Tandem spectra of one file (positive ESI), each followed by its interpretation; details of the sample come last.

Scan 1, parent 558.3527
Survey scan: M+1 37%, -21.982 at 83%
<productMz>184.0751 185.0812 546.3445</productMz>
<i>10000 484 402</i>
Ion formula C27H54NNaO7P+; adduct and structure open. Likely class: Glycerophospholipids. Another ion of the same compound would help confirm this. Estimated probability 0.98. Eluted at 2.7 min.

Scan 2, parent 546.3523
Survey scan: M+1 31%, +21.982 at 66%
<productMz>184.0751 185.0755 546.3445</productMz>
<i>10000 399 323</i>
<ion>"C5H15NO4P+" "" ""</ion>
Ion formula C28H53NO7P+; adduct and structure open. Likely class: Glycerophospholipids. Estimated probability 0.99. Eluted at 2.7 min.

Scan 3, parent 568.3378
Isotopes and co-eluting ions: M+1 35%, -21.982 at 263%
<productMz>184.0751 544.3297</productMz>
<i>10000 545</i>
Ion formula C28H52NNaO7P+; adduct and structure open. Likely class: Glycerophospholipids. Another ion of the same compound would help confirm this. Estimated probability 0.97. Eluted at 2.7 min.

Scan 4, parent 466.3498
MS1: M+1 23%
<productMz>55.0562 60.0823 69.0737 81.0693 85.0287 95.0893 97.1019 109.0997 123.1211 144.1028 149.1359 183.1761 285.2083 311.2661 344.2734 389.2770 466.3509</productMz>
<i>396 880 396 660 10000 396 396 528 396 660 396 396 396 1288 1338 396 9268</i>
<ion>"" "C3H10N+" "" "C6H9+" "C4H5O2+" "" "" "" "" "C7H14NO2+" "" "" "" "" "" "" ""</ion>
Level 3: CAR 20:3;O | C27H47NO5 | [M+H]+. Only the carbons, unsaturation and extra oxygens of the chain are known. Eluted at 2.8 min.

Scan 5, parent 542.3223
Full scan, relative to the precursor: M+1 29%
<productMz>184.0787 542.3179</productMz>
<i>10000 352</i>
<ion>"C12H10NO+" ""</ion>
Ion formula C26H50NNaO7P+; adduct and structure open. Likely class: Glycerophospholipids. Another ion of the same compound would help confirm this. Estimated probability 0.97. Eluted at 2.8 min.

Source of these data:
Sample origin: Haliotis discus hannai
Acquired on: ABI Sciex 5600 TripleTOF
Treatment: 31 °C acute heat for 3 hours
Material: hepatopancreas
Method: positive ion mode, HILIC
Acclimation: 30 °C for 62 days
Sample metadata: chromatography: HILIC; Acquity UPLC BEH Amide (100 x 2.1mm, 1.7µm); heat exposure: group H exposure to 31°C for 3hours
Data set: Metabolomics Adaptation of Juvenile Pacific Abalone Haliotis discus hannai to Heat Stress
